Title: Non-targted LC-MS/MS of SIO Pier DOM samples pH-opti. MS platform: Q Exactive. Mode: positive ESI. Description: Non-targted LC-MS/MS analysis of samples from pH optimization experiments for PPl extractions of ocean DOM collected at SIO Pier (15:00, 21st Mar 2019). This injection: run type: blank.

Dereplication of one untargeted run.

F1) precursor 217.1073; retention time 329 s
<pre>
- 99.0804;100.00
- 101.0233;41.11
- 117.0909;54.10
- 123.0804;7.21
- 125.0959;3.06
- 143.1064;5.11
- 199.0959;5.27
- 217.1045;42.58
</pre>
Tentative composition C10H17O5+. Confidence 0.68.
Peak formulas, by exact mass: m/z 99.0804 C6H11O+ (C4H6O4 lost) | m/z 101.0233 C4H5O3+ (C6H12O2 lost) | m/z 117.0909 C6H13O2+ (C4H4O3 lost) | m/z 143.1064 C8H15O2+ (C2H2O3 lost) | m/z 199.0959 C10H15O4+ (H2O lost) | m/z 217.1045 C10H17O5+ precursor

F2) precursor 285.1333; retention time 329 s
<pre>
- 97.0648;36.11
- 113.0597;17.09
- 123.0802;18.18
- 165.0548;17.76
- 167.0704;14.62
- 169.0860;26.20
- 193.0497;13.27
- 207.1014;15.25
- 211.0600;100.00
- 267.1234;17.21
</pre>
Composition C14H21O6+; not identified further. Confidence 1.00.
Peak formulas, by exact mass: m/z 97.0648 C6H9O+ (C8H12O5 lost) | m/z 113.0597 C6H9O2+ (C8H12O4 lost) | m/z 165.0548 C9H9O3+ (C5H12O3 lost) | m/z 167.0704 C9H11O3+ (C5H10O3 lost) | m/z 169.0860 C9H13O3+ (C5H8O3 lost) | m/z 207.1014 C12H15O3+ (C2H6O3 lost) | m/z 211.0600 C10H11O5+ (C4H10O lost) | m/z 267.1234 C14H19O5+ (H2O lost)

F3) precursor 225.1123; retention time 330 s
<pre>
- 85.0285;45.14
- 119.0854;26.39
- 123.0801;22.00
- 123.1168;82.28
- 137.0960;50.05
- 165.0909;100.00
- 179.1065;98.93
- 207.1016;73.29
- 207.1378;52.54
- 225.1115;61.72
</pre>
Composition C12H17O4+; not identified further. Confidence 0.99.
Peak formulas, by exact mass: m/z 85.0285 C4H5O2+ (C8H12O2 lost) | m/z 119.0854 C9H11+ (C3H6O4 lost) | m/z 123.1168 C9H15+ (C3H2O4 lost) | m/z 137.0960 C9H13O+ (C3H4O3 lost) | m/z 165.0909 C10H13O2+ (C2H4O2 lost) | m/z 179.1065 C11H15O2+ (CH2O2 lost) | m/z 207.1016 C12H15O3+ (H2O lost) | m/z 225.1115 C12H17O4+ precursor

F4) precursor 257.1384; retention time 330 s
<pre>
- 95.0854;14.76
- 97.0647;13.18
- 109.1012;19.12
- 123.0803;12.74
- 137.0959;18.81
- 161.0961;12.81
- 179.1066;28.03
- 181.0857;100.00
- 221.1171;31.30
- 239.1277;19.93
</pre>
Composition C13H21O5+; not identified further. Confidence 1.00.
Peak formulas, by exact mass: m/z 95.0854 C7H11+ (C6H10O5 lost) | m/z 97.0647 C6H9O+ (C7H12O4 lost) | m/z 109.1012 C8H13+ (C5H8O5 lost) | m/z 137.0959 C9H13O+ (C4H8O4 lost) | m/z 161.0961 C11H13O+ (C2H8O4 lost) | m/z 179.1066 C11H15O2+ (C2H6O3 lost) | m/z 181.0857 C10H13O3+ (C3H8O2 lost) | m/z 221.1171 C13H17O3+ (2 H2O lost) | m/z 239.1277 C13H19O4+ (H2O lost)

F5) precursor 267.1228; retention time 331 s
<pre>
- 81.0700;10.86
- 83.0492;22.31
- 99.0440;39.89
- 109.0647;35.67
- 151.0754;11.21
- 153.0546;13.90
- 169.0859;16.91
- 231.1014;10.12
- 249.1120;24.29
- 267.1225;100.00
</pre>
Composition C14H19O5+; not identified further. Confidence 0.98. May be an in-source fragment of F2.
Peak formulas, by exact mass: m/z 81.0700 C6H9+ (C8H10O5 lost) | m/z 83.0492 C5H7O+ (C9H12O4 lost) | m/z 99.0440 C5H7O2+ (C9H12O3 lost) | m/z 109.0647 C7H9O+ (C7H10O4 lost) | m/z 151.0754 C9H11O2+ (C5H8O3 lost) | m/z 153.0546 C8H9O3+ (C6H10O2 lost) | m/z 169.0859 C9H13O3+ (C5H6O2 lost) | m/z 231.1014 C14H15O3+ (2 H2O lost) | m/z 249.1120 C14H17O4+ (H2O lost) | m/z 267.1225 C14H19O5+ precursor

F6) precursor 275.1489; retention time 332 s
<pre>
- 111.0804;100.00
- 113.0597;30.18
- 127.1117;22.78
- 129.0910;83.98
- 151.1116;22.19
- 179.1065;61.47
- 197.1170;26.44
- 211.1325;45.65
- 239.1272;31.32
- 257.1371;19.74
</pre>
C13H23O6+; most likely C13H22O6 as [M+H]+. No structure assigned. Confidence 0.83.
Peak formulas, by exact mass: m/z 111.0804 C7H11O+ (C6H12O5 lost) | m/z 113.0597 C6H9O2+ (C7H14O4 lost) | m/z 127.1117 C8H15O+ (C5H8O5 lost) | m/z 129.0910 C7H13O2+ (C6H10O4 lost) | m/z 151.1116 C10H15O+ (C3H8O5 lost) | m/z 179.1065 C11H15O2+ (C2H8O4 lost) | m/z 197.1170 C11H17O3+ (C2H6O3 lost) | m/z 211.1325 C12H19O3+ (CH2O2 + H2O lost) | m/z 239.1272 C13H19O4+ (2 H2O lost)

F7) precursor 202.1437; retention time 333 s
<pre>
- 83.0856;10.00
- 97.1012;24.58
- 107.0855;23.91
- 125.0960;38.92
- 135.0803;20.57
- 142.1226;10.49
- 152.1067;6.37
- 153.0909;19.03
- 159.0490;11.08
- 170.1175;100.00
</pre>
C10H20NO3+; most likely C10H19NO3 as [M+H]+. No structure assigned. Class: Fatty Acyls. Confidence 0.99.
Peak formulas, by exact mass: m/z 83.0856 C6H11+ (C4H9NO3 lost) | m/z 97.1012 C7H13+ (C3H7NO3 lost) | m/z 107.0855 C8H11+ (C2H9NO3 lost) | m/z 125.0960 C8H13O+ (C2H7NO2 lost) | m/z 135.0803 C9H11O+ (CH9NO2 lost) | m/z 142.1226 C8H16NO+ (C2H4O2 lost) | m/z 152.1067 C9H14NO+ (CH6O2 lost) | m/z 153.0909 C9H13O2+ (CH7NO lost) | m/z 170.1175 C9H16NO2+ (CH4O lost)
Chance of each structure for C10H19NO3 [M+H]+: methyl 9-amino-9-oxononanoate, COC(=O)CCCCCCCC(N)=O: 42% | 10-amino-10-oxodecanoic acid, NC(=O)CCCCCCCCC(=O)O: 3% | 8-amino-3,6-dimethyl-8-oxooctanoic acid, CC(CCC(C)CC(=O)O)CC(N)=O: 3% | none of these: 52%

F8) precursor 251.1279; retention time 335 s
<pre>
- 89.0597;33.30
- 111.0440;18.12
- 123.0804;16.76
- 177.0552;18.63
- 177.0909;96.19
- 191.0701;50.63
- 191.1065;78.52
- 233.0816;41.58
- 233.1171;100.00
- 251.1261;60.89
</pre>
No annotation.

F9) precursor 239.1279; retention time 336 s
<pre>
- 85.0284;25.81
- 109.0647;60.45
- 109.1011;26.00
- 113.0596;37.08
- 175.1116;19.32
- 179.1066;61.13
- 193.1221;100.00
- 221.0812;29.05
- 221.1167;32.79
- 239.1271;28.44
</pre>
Composition C13H19O4+; not identified further. Confidence 1.00.
Peak formulas, by exact mass: m/z 85.0284 C4H5O2+ (C9H14O2 lost) | m/z 109.0647 C7H9O+ (C6H10O3 lost) | m/z 109.1011 C8H13+ (C5H6O4 lost) | m/z 113.0596 C6H9O2+ (C7H10O2 lost) | m/z 175.1116 C12H15O+ (CH2O2 + H2O lost) | m/z 179.1066 C11H15O2+ (C2H4O2 lost) | m/z 193.1221 C12H17O2+ (CH2O2 lost) | m/z 221.1167 C13H17O3+ (H2O lost) | m/z 239.1271 C13H19O4+ precursor

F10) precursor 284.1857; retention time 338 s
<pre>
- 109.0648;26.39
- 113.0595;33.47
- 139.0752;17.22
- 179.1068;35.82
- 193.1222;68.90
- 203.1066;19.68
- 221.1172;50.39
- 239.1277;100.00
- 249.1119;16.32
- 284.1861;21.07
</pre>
Composition C15H26NO4+; not identified further. Confidence 0.99.
Peak formulas, by exact mass: m/z 109.0648 C7H9O+ (C8H17NO3 lost) | m/z 113.0595 C6H9O2+ (C9H17NO2 lost) | m/z 139.0752 C8H11O2+ (C7H15NO2 lost) | m/z 179.1068 C11H15O2+ (C4H11NO2 lost) | m/z 193.1222 C12H17O2+ (C3H9NO2 lost) | m/z 203.1066 C13H15O2+ (C2H11NO2 lost) | m/z 221.1172 C13H17O3+ (C2H9NO lost) | m/z 239.1277 C13H19O4+ (C2H7N lost) | m/z 284.1861 C15H26NO4+ precursor

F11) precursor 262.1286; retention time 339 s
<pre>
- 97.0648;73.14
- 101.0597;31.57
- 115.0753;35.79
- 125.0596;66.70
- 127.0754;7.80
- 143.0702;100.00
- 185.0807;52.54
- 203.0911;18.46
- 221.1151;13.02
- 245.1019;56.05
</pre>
Composition C11H20NO6+; not identified further. Confidence 1.00.
Peak formulas, by exact mass: m/z 97.0648 C6H9O+ (C5H11NO5 lost) | m/z 101.0597 C5H9O2+ (C6H11NO4 lost) | m/z 115.0753 C6H11O2+ (C5H9NO4 lost) | m/z 125.0596 C7H9O2+ (C4H11NO4 lost) | m/z 127.0754 C7H11O2+ (C4H9NO4 lost) | m/z 143.0702 C7H11O3+ (C4H9NO3 lost) | m/z 185.0807 C9H13O4+ (C2H7NO2 lost) | m/z 203.0911 C9H15O5+ (C2H5NO lost) | m/z 245.1019 C11H17O6+ (NH3 lost)

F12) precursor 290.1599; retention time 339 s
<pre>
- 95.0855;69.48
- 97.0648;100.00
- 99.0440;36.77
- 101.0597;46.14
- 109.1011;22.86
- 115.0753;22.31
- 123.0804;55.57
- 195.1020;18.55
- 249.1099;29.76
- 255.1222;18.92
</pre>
C13H24NO6+; most likely C13H20O6 as [M+NH4]+. No structure assigned. Confidence 0.97.
Peak formulas, by exact mass: m/z 95.0855 C7H11+ (C6H13NO6 lost) | m/z 97.0648 C6H9O+ (C7H15NO5 lost) | m/z 99.0440 C5H7O2+ (C8H17NO4 lost) | m/z 101.0597 C5H9O2+ (C8H15NO4 lost) | m/z 109.1011 C8H13+ (C5H11NO6 lost) | m/z 115.0753 C6H11O2+ (C7H13NO4 lost) | m/z 195.1020 C11H15O3+ (C2H9NO3 lost) | m/z 255.1222 C13H19O5+ (H2O + NH3 lost)

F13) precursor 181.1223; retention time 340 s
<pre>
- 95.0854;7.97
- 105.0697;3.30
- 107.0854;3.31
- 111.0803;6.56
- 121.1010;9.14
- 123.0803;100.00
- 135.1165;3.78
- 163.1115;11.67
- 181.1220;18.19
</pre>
Composition C11H17O2+; not identified further. Confidence 1.00.
Peak formulas, by exact mass: m/z 95.0854 C7H11+ (C4H6O2 lost) | m/z 111.0803 C7H11O+ (C4H6O lost) | m/z 121.1010 C9H13+ (C2H4O2 lost) | m/z 163.1115 C11H15O+ (H2O lost) | m/z 181.1220 C11H17O2+ precursor

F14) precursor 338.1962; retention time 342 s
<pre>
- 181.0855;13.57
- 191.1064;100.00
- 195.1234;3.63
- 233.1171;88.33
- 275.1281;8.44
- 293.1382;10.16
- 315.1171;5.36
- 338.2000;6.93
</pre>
C18H28NO5+; most likely C18H24O5 as [M+NH4]+. No structure assigned. Confidence 0.97.
Peak formulas, by exact mass: m/z 181.0855 C10H13O3+ (C8H15NO2 lost) | m/z 191.1064 C12H15O2+ (C6H13NO3 lost) | m/z 233.1171 C14H17O3+ (C4H11NO2 lost) | m/z 275.1281 C16H19O4+ (C2H9NO lost) | m/z 293.1382 C16H21O5+ (C2H7N lost)

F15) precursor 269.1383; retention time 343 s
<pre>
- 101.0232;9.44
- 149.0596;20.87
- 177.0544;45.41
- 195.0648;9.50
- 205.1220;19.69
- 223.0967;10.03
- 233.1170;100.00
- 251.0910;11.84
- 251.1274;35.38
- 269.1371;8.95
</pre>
Composition C14H21O5+; not identified further. Confidence 1.00.
Peak formulas, by exact mass: m/z 101.0232 C4H5O3+ (C10H16O2 lost) | m/z 149.0596 C9H9O2+ (C5H12O3 lost) | m/z 195.0648 C10H11O4+ (C4H10O lost) | m/z 205.1220 C13H17O2+ (CH2O2 + H2O lost) | m/z 223.0967 C12H15O4+ (C2H6O lost) | m/z 233.1170 C14H17O3+ (2 H2O lost) | m/z 251.1274 C14H19O4+ (H2O lost) | m/z 269.1371 C14H21O5+ precursor

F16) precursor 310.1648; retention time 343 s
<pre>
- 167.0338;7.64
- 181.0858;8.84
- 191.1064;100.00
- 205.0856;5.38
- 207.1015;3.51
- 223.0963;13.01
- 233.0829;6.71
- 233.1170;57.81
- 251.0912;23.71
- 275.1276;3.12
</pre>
Composition C16H24NO5+; not identified further. Confidence 1.00.
Peak formulas, by exact mass: m/z 167.0338 C8H7O4+ (C8H17NO lost) | m/z 181.0858 C10H13O3+ (C6H11NO2 lost) | m/z 191.1064 C12H15O2+ (C4H9NO3 lost) | m/z 205.0856 C12H13O3+ (C4H11NO2 lost) | m/z 223.0963 C12H15O4+ (C4H9NO lost) | m/z 233.1170 C14H17O3+ (C2H7NO2 lost) | m/z 251.0912 C13H15O5+ (C3H9N lost)

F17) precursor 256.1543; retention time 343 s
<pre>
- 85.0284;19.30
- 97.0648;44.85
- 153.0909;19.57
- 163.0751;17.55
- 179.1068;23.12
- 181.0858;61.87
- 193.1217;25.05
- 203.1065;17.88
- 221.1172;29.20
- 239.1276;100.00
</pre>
C13H22NO4+; most likely C13H18O4 as [M+NH4]+. No structure assigned. Confidence 0.99.
Peak formulas, by exact mass: m/z 85.0284 C4H5O2+ (C9H17NO2 lost) | m/z 97.0648 C6H9O+ (C7H13NO3 lost) | m/z 153.0909 C9H13O2+ (C4H9NO2 lost) | m/z 163.0751 C10H11O2+ (C3H11NO2 lost) | m/z 179.1068 C11H15O2+ (C2H7NO2 lost) | m/z 181.0858 C10H13O3+ (C3H9NO lost) | m/z 193.1217 C12H17O2+ (CH5NO2 lost) | m/z 203.1065 C13H15O2+ (2 H2O + NH3 lost) | m/z 221.1172 C13H17O3+ (H2O + NH3 lost) | m/z 239.1276 C13H19O4+ (NH3 lost)

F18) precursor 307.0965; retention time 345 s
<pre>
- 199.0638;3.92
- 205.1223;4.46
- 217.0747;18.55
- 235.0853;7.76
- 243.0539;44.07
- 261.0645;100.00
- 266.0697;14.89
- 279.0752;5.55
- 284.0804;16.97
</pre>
Not annotated.

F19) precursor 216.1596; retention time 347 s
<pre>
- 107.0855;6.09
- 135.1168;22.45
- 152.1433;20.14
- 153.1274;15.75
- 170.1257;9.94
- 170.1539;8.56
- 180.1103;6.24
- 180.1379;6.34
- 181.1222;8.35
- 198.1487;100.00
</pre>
C11H22NO3+; most likely C11H21NO3 as [M+H]+. No structure assigned. Confidence 0.99.
Peak formulas, by exact mass: m/z 107.0855 C8H11+ (C3H11NO3 lost) | m/z 135.1168 C10H15+ (CH7NO3 lost) | m/z 152.1433 C10H18N+ (CH2O2 + H2O lost) | m/z 153.1274 C10H17O+ (CH5NO2 lost) | m/z 170.1539 C10H20NO+ (CH2O2 lost) | m/z 180.1379 C11H18NO+ (2 H2O lost) | m/z 181.1222 C11H17O2+ (H2O + NH3 lost) | m/z 198.1487 C11H20NO2+ (H2O lost)
Chance of each structure for C11H21NO3 [M+H]+: 11-amino-11-oxoundecanoic acid, NC(=O)CCCCCCCCCC(=O)O (in silico): 19% | 11-amino-2-oxoundecanoic acid, NCCCCCCCCCC(=O)C(=O)O: 3% | none of these: 78%

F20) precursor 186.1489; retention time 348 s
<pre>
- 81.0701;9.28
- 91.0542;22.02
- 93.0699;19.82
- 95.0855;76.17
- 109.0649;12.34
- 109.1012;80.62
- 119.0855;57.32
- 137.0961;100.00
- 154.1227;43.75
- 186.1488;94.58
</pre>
Composition C10H20NO2+; not identified further. Confidence 1.00.
Peak formulas, by exact mass: m/z 81.0701 C6H9+ (C4H11NO2 lost) | m/z 91.0542 C7H7+ (C3H13NO2 lost) | m/z 93.0699 C7H9+ (C3H11NO2 lost) | m/z 95.0855 C7H11+ (C3H9NO2 lost) | m/z 109.0649 C7H9O+ (C3H11NO lost) | m/z 109.1012 C8H13+ (C2H7NO2 lost) | m/z 119.0855 C9H11+ (CH9NO2 lost) | m/z 137.0961 C9H13O+ (CH7NO lost) | m/z 154.1227 C9H16NO+ (CH4O lost) | m/z 186.1488 C10H20NO2+ precursor

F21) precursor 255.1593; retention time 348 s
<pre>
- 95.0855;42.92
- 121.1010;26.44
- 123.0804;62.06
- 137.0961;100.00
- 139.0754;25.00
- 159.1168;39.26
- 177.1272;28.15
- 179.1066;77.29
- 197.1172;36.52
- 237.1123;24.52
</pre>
C14H23O4+; most likely C14H22O4 as [M+H]+. No structure assigned. Confidence 0.92.
Peak formulas, by exact mass: m/z 95.0855 C7H11+ (C7H12O4 lost) | m/z 121.1010 C9H13+ (C5H10O4 lost) | m/z 137.0961 C9H13O+ (C5H10O3 lost) | m/z 139.0754 C8H11O2+ (C6H12O2 lost) | m/z 159.1168 C12H15+ (C2H8O4 lost) | m/z 177.1272 C12H17O+ (C2H6O3 lost) | m/z 179.1066 C11H15O2+ (C3H8O2 lost) | m/z 197.1172 C11H17O3+ (C3H6O lost)

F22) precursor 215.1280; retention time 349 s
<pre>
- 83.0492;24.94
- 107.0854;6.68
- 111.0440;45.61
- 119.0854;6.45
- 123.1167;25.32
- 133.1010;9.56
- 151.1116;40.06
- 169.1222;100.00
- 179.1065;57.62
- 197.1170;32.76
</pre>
C11H19O4+; most likely C11H18O4 as [M+H]+. No structure assigned. Confidence 0.91.
Peak formulas, by exact mass: m/z 83.0492 C5H7O+ (C6H12O3 lost) | m/z 107.0854 C8H11+ (C3H8O4 lost) | m/z 111.0440 C6H7O2+ (C5H12O2 lost) | m/z 119.0854 C9H11+ (C2H8O4 lost) | m/z 123.1167 C9H15+ (C2H4O4 lost) | m/z 133.1010 C10H13+ (CH6O4 lost) | m/z 151.1116 C10H15O+ (CH2O2 + H2O lost) | m/z 169.1222 C10H17O2+ (CH2O2 lost) | m/z 179.1065 C11H15O2+ (2 H2O lost) | m/z 197.1170 C11H17O3+ (H2O lost)

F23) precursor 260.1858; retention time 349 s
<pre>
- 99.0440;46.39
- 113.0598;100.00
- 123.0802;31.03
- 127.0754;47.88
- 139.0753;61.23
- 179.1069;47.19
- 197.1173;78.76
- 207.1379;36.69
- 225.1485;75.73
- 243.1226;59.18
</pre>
C13H26NO4+; most likely C13H22O4 as [M+NH4]+. No structure assigned. Confidence 0.97.
Peak formulas, by exact mass: m/z 99.0440 C5H7O2+ (C8H19NO2 lost) | m/z 113.0598 C6H9O2+ (C7H17NO2 lost) | m/z 127.0754 C7H11O2+ (C6H15NO2 lost) | m/z 139.0753 C8H11O2+ (C5H15NO2 lost) | m/z 179.1069 C11H15O2+ (C2H11NO2 lost) | m/z 197.1173 C11H17O3+ (C2H9NO lost) | m/z 207.1379 C13H19O2+ (2 H2O + NH3 lost) | m/z 225.1485 C13H21O3+ (H2O + NH3 lost)

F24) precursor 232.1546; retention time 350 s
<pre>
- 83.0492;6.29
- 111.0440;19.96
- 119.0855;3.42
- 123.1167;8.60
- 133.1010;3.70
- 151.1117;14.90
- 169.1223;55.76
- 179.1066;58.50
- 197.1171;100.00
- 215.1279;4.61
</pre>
C11H22NO4+; most likely C11H18O4 as [M+NH4]+. No structure assigned. Confidence 0.96.
Peak formulas, by exact mass: m/z 83.0492 C5H7O+ (C6H15NO3 lost) | m/z 111.0440 C6H7O2+ (C5H15NO2 lost) | m/z 123.1167 C9H15+ (C2H7NO4 lost) | m/z 151.1117 C10H15O+ (CH7NO3 lost) | m/z 169.1223 C10H17O2+ (CH5NO2 lost) | m/z 179.1066 C11H15O2+ (2 H2O + NH3 lost) | m/z 197.1171 C11H17O3+ (H2O + NH3 lost) | m/z 215.1279 C11H19O4+ (NH3 lost)

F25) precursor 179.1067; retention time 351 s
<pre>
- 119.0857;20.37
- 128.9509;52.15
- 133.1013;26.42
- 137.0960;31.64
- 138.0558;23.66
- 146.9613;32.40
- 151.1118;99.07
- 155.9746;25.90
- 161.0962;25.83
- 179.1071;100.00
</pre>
Composition C11H15O2+; not identified further. Confidence 1.00.
Peak formulas, by exact mass: m/z 119.0857 C9H11+ (C2H4O2 lost) | m/z 133.1013 C10H13+ (CH2O2 lost) | m/z 137.0960 C9H13O+ (C2H2O lost) | m/z 151.1118 C10H15O+ (CO lost) | m/z 161.0962 C11H13O+ (H2O lost) | m/z 179.1071 C11H15O2+ precursor
Chance of each structure: Loliolide, CC1(C)CC(O)CC2(C)OC(=O)C=C12 as [M+H-H2O]+: 11% | 4a,7-dimethyl-6,8a-dihydro-5H-chromen-2-one, CC1=CC2OC(=O)C=CC2(C)CC1 as [M+H]+: 4% | none of these: 85%

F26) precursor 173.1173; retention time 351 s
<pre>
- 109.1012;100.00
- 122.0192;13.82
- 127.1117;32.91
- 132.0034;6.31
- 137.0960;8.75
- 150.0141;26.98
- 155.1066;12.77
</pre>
Composition C9H17O3+; not identified further. Confidence 1.00.
Peak formulas, by exact mass: m/z 109.1012 C8H13+ (CH2O2 + H2O lost) | m/z 127.1117 C8H15O+ (CH2O2 lost) | m/z 137.0960 C9H13O+ (2 H2O lost) | m/z 155.1066 C9H15O2+ (H2O lost)

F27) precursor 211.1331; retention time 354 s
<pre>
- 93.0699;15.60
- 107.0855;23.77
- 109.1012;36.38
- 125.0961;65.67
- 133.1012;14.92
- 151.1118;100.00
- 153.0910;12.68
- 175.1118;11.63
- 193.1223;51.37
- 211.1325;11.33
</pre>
C12H19O3+; most likely C12H18O3 as [M+H]+. No structure assigned. Confidence 0.76.
Peak formulas, by exact mass: m/z 93.0699 C7H9+ (C5H10O3 lost) | m/z 107.0855 C8H11+ (C4H8O3 lost) | m/z 109.1012 C8H13+ (C4H6O3 lost) | m/z 125.0961 C8H13O+ (C4H6O2 lost) | m/z 133.1012 C10H13+ (C2H6O3 lost) | m/z 151.1118 C10H15O+ (C2H4O2 lost) | m/z 153.0910 C9H13O2+ (C3H6O lost) | m/z 175.1118 C12H15O+ (2 H2O lost) | m/z 193.1223 C12H17O2+ (H2O lost) | m/z 211.1325 C12H19O3+ precursor

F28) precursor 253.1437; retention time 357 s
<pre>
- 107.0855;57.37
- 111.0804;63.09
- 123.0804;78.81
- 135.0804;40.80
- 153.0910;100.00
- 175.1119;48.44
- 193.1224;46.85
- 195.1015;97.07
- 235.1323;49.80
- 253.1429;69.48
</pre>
Composition C14H21O4+; not identified further. Confidence 0.99.
Peak formulas, by exact mass: m/z 107.0855 C8H11+ (C6H10O4 lost) | m/z 111.0804 C7H11O+ (C7H10O3 lost) | m/z 135.0804 C9H11O+ (C5H10O3 lost) | m/z 153.0910 C9H13O2+ (C5H8O2 lost) | m/z 175.1119 C12H15O+ (C2H6O3 lost) | m/z 193.1224 C12H17O2+ (C2H4O2 lost) | m/z 195.1015 C11H15O3+ (C3H6O lost) | m/z 235.1323 C14H19O3+ (H2O lost) | m/z 253.1429 C14H21O4+ precursor

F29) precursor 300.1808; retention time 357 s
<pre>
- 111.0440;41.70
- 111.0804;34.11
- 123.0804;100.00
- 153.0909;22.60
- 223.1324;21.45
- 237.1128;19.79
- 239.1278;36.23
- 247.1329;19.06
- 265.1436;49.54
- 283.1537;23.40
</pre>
C15H26NO5+; most likely C15H22O5 as [M+NH4]+. No structure assigned. Confidence 0.98.
Peak formulas, by exact mass: m/z 111.0440 C6H7O2+ (C9H19NO3 lost) | m/z 111.0804 C7H11O+ (C8H15NO4 lost) | m/z 153.0909 C9H13O2+ (C6H13NO3 lost) | m/z 223.1324 C13H19O3+ (C2H7NO2 lost) | m/z 237.1128 C13H17O4+ (C2H9NO lost) | m/z 239.1278 C13H19O4+ (C2H7NO lost) | m/z 247.1329 C15H19O3+ (2 H2O + NH3 lost) | m/z 265.1436 C15H21O4+ (H2O + NH3 lost) | m/z 283.1537 C15H23O5+ (NH3 lost)

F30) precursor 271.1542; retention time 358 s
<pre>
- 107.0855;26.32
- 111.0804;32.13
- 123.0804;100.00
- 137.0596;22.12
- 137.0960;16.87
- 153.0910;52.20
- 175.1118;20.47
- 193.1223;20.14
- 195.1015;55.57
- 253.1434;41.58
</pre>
Composition C14H23O5+; not identified further. Confidence 0.93.
Peak formulas, by exact mass: m/z 107.0855 C8H11+ (C6H12O5 lost) | m/z 111.0804 C7H11O+ (C7H12O4 lost) | m/z 137.0596 C8H9O2+ (C6H14O3 lost) | m/z 137.0960 C9H13O+ (C5H10O4 lost) | m/z 153.0910 C9H13O2+ (C5H10O3 lost) | m/z 175.1118 C12H15O+ (C2H8O4 lost) | m/z 193.1223 C12H17O2+ (C2H6O3 lost) | m/z 195.1015 C11H15O3+ (C3H8O2 lost) | m/z 253.1434 C14H21O4+ (H2O lost)

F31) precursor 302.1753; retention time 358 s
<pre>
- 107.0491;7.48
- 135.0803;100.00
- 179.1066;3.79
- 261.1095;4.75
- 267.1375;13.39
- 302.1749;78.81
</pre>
Composition C18H24NO3+; not identified further. Class: Benzene and substituted derivatives. Confidence 1.00.
Peak formulas, by exact mass: m/z 107.0491 C7H7O+ (C11H17NO2 lost) | m/z 135.0803 C9H11O+ (C9H13NO2 lost) | m/z 267.1375 C18H19O2+ (H2O + NH3 lost) | m/z 302.1749 C18H24NO3+ precursor

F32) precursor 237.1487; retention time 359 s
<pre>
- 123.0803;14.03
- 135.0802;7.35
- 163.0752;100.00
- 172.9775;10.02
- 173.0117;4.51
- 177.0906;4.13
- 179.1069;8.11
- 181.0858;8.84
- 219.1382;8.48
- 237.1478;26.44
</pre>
Composition C14H21O3+; not identified further. Confidence 1.00.
Peak formulas, by exact mass: m/z 135.0802 C9H11O+ (C5H10O2 lost) | m/z 163.0752 C10H11O2+ (C4H10O lost) | m/z 177.0906 C11H13O2+ (C3H8O lost) | m/z 179.1069 C11H15O2+ (C3H6O lost) | m/z 181.0858 C10H13O3+ (C4H8 lost) | m/z 219.1382 C14H19O2+ (H2O lost) | m/z 237.1478 C14H21O3+ precursor
Chance of each structure for C14H20O3 [M+H]+: CC(C)=CC1=C(O)C(C)(C)C(=O)C(C)(C)C1=O: 6% | 2,2,5,5,7,7-hexamethyl-3H-1-benzofuran-4,6-dione, CC1(C)CC2=C(O1)C(C)(C)C(=O)C(C)(C)C2=O: 5% | 5-hydroxy-2,2,5,7,8-pentamethyl-3,4-dihydrochromen-6-one, CC1=C(C)C2=C(CCC(C)(C)O2)C(C)(O)C1=O: 5% | 3-methylidene-4-(7-methyl-5-oxooct-6-enyl)oxolan-2-one, C=C1C(=O)OCC1CCCCC(=O)C=C(C)C: 4% | none of these: 80%

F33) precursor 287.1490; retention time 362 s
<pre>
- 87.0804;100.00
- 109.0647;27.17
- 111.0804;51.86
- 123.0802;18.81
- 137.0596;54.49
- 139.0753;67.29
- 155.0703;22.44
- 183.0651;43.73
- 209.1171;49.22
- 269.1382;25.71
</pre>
C14H23O6+; most likely C14H22O6 as [M+H]+. No structure assigned. Confidence 0.91.
Peak formulas, by exact mass: m/z 87.0804 C5H11O+ | m/z 109.0647 C7H9O+ (C7H14O5 lost) | m/z 111.0804 C7H11O+ (C7H12O5 lost) | m/z 137.0596 C8H9O2+ (C6H14O4 lost) | m/z 139.0753 C8H11O2+ (C6H12O4 lost) | m/z 155.0703 C8H11O3+ (C6H12O3 lost) | m/z 183.0651 C9H11O4+ (C5H12O2 lost) | m/z 209.1171 C12H17O3+ (C2H6O3 lost) | m/z 269.1382 C14H21O5+ (H2O lost)
Chance of each structure for C14H22O6 [M+H]+: CCC(C)(C(=O)CC1C(=O)OC(C)(O)C1C)C(=O)OC: 20% | Botcinin H, CC(=O)OC1C(C)C(=O)OC2C(C)C(O)C(C)OC12C: 5% | CC1C(=O)OC2(C)OC1C1(C)OC2(C)C(O)C(C)C1O (in silico): 4% | Spicifernin, CCC(C)(C(=O)CC(C(=O)O)C(C)C(C)=O)C(=O)OC: 4% | none of these: 67%

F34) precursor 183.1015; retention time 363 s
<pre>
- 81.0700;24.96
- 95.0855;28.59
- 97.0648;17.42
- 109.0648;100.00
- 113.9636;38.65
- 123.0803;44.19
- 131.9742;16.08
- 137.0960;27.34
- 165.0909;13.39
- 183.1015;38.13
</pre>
Composition C10H15O3+; not identified further. Confidence 0.99.
Peak formulas, by exact mass: m/z 81.0700 C6H9+ (C4H6O3 lost) | m/z 95.0855 C7H11+ (C3H4O3 lost) | m/z 97.0648 C6H9O+ (C4H6O2 lost) | m/z 109.0648 C7H9O+ (C3H6O2 lost) | m/z 137.0960 C9H13O+ (CH2O2 lost) | m/z 165.0909 C10H13O2+ (H2O lost) | m/z 183.1015 C10H15O3+ precursor

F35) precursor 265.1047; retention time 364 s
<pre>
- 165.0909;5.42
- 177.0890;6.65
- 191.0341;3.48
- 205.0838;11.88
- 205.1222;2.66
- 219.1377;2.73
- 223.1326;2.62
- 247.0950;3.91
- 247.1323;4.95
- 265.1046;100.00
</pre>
C12H18NaO5+; most likely C12H18O5 as [M+Na]+. No structure assigned. Confidence 0.94.
Peak formulas, by exact mass: m/z 165.0909 C10H13O2+ (C2H5NaO3 lost) | m/z 177.0890 C9H14NaO2+ (C3H4O3 lost) | m/z 205.0838 C10H14NaO3+ (C2H4O2 lost) | m/z 265.1046 C12H18NaO5+ precursor

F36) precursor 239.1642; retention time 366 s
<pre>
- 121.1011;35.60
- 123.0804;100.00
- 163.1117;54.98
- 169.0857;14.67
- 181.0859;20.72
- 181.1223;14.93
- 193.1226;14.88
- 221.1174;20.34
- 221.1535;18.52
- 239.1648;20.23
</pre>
Composition C14H23O3+; not identified further. Confidence 1.00.
Peak formulas, by exact mass: m/z 121.1011 C9H13+ (C5H10O3 lost) | m/z 163.1117 C11H15O+ (C3H8O2 lost) | m/z 169.0857 C9H13O3+ (C5H10 lost) | m/z 181.0859 C10H13O3+ (C4H10 lost) | m/z 181.1223 C11H17O2+ (C3H6O lost) | m/z 193.1226 C12H17O2+ (C2H6O lost) | m/z 221.1535 C14H21O2+ (H2O lost) | m/z 239.1648 C14H23O3+ precursor

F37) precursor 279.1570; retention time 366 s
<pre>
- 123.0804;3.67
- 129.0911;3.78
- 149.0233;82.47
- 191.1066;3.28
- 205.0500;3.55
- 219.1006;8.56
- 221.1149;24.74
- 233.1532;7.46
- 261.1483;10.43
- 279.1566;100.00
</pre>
No annotation.

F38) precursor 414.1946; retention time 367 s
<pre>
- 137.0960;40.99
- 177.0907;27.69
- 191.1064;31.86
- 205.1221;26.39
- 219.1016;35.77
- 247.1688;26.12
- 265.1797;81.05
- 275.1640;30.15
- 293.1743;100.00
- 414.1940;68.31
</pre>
Tentative composition C20H32NO6S+. Confidence 0.84.
Peak formulas, by exact mass: m/z 137.0960 C9H13O+ | m/z 177.0907 C11H13O2+ | m/z 191.1064 C12H15O2+ | m/z 205.1221 C13H17O2+ | m/z 219.1016 C13H15O3+ (C7H17NO3S lost) | m/z 247.1688 C16H23O2+ (C4H9NO4S lost) | m/z 265.1797 C16H25O3+ (C4H7NO3S lost) | m/z 275.1640 C17H23O3+ (C3H9NO3S lost) | m/z 293.1743 C17H25O4+ (C3H7NO2S lost) | m/z 414.1940 C20H32NO6S+ precursor
